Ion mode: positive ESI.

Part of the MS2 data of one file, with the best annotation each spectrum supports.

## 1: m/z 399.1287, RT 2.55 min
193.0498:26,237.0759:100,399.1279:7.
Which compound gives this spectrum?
C18H23O10+; most likely C18H22O10 as [M+H]+. No structure assigned. Class: Organooxygen compounds. Confidence 0.99.
Chance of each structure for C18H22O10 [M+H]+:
- CC(O)Cc1cc(=O)c2c(O)cc(OC3OC(CO)C(O)C(O)C3O)cc2o1 (in silico) (0.10)
- CC(O)Cc1cc2cc(OC3OC(CO)C(O)C(O)C3O)cc(O)c2c(=O)o1 (in silico) (0.03)
- not listed (0.87)

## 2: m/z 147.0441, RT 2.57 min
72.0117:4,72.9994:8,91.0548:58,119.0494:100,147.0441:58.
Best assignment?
Ion formula C9H7O2+; adduct and structure open. Confidence 1.00.

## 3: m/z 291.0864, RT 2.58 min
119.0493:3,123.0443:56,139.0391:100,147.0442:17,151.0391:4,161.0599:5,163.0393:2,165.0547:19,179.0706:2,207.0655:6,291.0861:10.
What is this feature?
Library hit: epicatechin; C15H14O6; [M+H]+; Oc1cc(O)c2c(c1)OC(c1ccc(O)c(O)c1)C(O)C2. The spectrum does not separate it from 3`,4,4`,5,7-Pentahydroxyflavan (Oc1cc(O)c2c(c1)OC(c1ccc(O)c(O)c1)CC2O).

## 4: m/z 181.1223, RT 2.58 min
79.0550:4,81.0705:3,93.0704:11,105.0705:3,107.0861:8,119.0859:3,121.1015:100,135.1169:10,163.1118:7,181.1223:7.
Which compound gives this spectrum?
Ion formula C11H17O2+; adduct and structure open. Confidence 1.00.

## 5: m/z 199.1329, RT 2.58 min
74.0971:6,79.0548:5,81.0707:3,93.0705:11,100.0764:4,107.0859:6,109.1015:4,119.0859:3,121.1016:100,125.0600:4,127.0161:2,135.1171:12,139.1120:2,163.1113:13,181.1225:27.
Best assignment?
Ion formula C11H19O3+; adduct and structure open. Confidence 1.00.

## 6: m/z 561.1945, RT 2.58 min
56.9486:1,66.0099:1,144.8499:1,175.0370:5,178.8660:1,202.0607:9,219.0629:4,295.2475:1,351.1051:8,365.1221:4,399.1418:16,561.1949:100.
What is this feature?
C26H34NaO12+; most likely C26H34O12 as [M+Na]+. No structure assigned. Class: Lignan glycosides. Confidence 0.96.
Chance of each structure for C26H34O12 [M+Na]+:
- Citrusin A, COc1cc(C=CCO)ccc1OC(CO)C(O)c1ccc(OC2OC(CO)C(O)C(O)C2O)c(OC)c1 (0.45)
- COc1cc(C(O)C(COC2OC(CO)C(O)C(O)C2O)Oc2ccc(C=CCO)cc2OC)ccc1O (0.04)
- COc1ccc(C=CCO)cc1OC(CO)C(O)c1ccc(OC2OC(CO)C(O)C(O)C2O)c(OC)c1 (0.03)
- not listed (0.48)

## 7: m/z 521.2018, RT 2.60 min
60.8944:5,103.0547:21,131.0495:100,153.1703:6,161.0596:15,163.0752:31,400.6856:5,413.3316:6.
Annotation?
Ion formula C26H33O11+; adduct and structure open. Confidence 1.00.

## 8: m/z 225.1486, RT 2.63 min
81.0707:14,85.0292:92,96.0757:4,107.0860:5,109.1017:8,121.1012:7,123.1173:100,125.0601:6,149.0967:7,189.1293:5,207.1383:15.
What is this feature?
C13H21O3+; most likely C13H20O3 as [M+H]+. No structure assigned. Confidence 0.92.

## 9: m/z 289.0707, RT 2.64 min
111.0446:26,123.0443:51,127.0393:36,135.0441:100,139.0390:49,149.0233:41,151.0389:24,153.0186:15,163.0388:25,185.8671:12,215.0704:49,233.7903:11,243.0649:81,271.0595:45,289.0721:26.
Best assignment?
Ion formula C15H13O6+; adduct and structure open. Confidence 1.00.

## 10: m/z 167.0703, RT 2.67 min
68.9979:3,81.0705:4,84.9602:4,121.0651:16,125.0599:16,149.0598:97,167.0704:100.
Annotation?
Ion formula C9H11O3+; adduct and structure open. Confidence 1.00.

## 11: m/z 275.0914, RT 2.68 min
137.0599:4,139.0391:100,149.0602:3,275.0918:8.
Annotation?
C15H15O5+; most likely C15H14O5 as [M+H]+. No structure assigned. Confidence 0.96.

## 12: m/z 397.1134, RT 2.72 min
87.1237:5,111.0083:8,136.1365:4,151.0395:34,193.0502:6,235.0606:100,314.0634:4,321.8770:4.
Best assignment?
C18H21O10+; most likely C18H20O10 as [M+H]+. No structure assigned. Confidence 0.94.
Chance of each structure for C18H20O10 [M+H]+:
- Cc1cc(OC2OC(CO)C(O)C(O)C2O)cc2oc(CC(=O)O)cc(=O)c12 (in silico) (0.09)
- Cc1cc(O)cc2oc(CC(=O)OC3OC(CO)C(O)C(O)C3O)cc(=O)c12 (in silico) (0.03)
- not listed (0.88)

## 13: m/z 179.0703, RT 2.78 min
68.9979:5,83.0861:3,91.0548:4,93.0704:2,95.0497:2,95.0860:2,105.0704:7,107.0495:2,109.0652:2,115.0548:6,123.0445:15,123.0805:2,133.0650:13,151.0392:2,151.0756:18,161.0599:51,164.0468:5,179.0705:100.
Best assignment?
Level 3: related to the [M+H]+ ion of Divaric acid, CCCc1cc(O)cc(O)c1C(=O)O, with -H2O (-18.0106 Da). 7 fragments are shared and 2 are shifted. That gives C10H11O3+. The formula is firmer than the structure.

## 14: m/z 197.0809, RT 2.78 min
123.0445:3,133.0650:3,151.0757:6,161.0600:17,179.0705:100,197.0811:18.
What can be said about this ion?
C10H13O4+; most likely C10H12O4 as [M+H]+. No structure assigned. Confidence 0.96.

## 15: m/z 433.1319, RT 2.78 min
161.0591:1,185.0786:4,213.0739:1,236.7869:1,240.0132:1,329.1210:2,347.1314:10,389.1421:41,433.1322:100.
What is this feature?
C16H26NaO12+; most likely C16H26O12 as [M+Na]+. No structure assigned. Confidence 0.97.

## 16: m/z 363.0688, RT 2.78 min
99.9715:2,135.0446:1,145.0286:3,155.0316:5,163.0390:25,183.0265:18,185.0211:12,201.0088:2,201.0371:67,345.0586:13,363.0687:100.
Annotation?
C15H16NaO9+; most likely C15H16O9 as [M+Na]+. No structure assigned. Class: Cinnamic acids and derivatives. Confidence 0.99.

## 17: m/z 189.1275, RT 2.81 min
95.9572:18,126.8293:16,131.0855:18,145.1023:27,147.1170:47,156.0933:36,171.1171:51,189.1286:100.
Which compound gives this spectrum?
Ion formula C13H17O+; adduct and structure open. Confidence 1.00.

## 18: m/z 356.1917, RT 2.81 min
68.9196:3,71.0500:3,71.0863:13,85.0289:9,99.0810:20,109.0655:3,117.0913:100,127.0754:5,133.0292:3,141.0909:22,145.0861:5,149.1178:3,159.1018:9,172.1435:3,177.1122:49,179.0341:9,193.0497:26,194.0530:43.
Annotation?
C14H30NO9+; most likely C14H26O9 as [M+NH4]+. No structure assigned. Confidence 0.93.

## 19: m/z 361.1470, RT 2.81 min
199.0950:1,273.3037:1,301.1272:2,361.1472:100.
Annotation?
Ion formula C14H26NaO9+; adduct and structure open. Confidence 0.92.

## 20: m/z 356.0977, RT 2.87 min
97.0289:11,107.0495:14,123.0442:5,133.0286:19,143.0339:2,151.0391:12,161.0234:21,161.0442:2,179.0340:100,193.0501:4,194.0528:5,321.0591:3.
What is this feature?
Ion formula C15H18NO9+; adduct and structure open. Class: Coumarins and derivatives. Confidence 0.99.

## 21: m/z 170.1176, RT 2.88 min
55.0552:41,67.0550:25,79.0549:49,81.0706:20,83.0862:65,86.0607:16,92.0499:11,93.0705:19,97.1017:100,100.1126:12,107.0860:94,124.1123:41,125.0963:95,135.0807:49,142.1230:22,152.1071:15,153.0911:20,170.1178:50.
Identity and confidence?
Ion formula C9H16NO2+; adduct and structure open. Confidence 1.00.
Chance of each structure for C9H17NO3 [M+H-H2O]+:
- 9-amino-9-oxononanoic acid, NC(=O)CCCCCCCC(=O)O (0.10)
- not listed (0.90)

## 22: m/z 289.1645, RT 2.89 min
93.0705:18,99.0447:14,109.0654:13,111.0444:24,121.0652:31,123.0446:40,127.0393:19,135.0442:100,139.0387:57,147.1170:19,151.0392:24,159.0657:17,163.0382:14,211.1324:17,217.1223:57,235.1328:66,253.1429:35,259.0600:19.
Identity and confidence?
Ion formula C14H25O6+; adduct and structure open. Confidence 0.98.

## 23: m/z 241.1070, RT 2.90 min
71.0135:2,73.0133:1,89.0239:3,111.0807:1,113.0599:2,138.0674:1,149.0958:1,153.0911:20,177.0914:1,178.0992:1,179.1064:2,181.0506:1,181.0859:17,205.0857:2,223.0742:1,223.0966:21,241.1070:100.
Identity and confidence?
C12H17O5+; most likely C12H16O5 as [M+H]+. No structure assigned. Confidence 0.98.

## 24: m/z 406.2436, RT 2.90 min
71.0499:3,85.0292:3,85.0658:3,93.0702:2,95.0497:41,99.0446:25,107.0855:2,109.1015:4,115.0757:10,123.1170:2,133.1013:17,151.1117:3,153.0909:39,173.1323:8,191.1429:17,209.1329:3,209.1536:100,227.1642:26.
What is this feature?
C19H36NO8+; most likely C19H32O8 as [M+NH4]+. No structure assigned. Confidence 0.95.

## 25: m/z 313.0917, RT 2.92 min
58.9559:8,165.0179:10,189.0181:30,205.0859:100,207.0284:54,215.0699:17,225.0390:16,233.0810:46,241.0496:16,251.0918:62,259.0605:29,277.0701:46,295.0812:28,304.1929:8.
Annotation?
C14H17O8+; most likely C14H16O8 as [M+H]+. No structure assigned. Confidence 0.94.

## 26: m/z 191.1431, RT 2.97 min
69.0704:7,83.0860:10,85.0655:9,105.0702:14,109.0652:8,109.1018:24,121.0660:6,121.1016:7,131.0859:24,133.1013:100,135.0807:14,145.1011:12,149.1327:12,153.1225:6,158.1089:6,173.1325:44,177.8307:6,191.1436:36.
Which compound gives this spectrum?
Ion formula C13H19O+; adduct and structure open. Confidence 1.00.

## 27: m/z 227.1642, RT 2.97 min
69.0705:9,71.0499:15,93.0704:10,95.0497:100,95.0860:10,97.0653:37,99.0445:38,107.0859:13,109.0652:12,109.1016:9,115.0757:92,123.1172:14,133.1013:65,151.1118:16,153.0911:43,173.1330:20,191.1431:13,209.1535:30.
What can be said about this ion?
Ion formula C13H23O3+; adduct and structure open. Confidence 1.00.

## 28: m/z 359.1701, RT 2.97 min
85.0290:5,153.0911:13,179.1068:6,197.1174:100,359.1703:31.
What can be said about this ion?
C17H27O8+; most likely C17H26O8 as [M+H]+. No structure assigned. Confidence 0.98.

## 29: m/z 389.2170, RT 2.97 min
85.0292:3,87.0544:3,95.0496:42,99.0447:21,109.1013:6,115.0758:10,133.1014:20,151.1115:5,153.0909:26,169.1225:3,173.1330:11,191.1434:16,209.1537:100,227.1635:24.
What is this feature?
C19H33O8+; most likely C19H32O8 as [M+H]+. No structure assigned. Confidence 0.89.
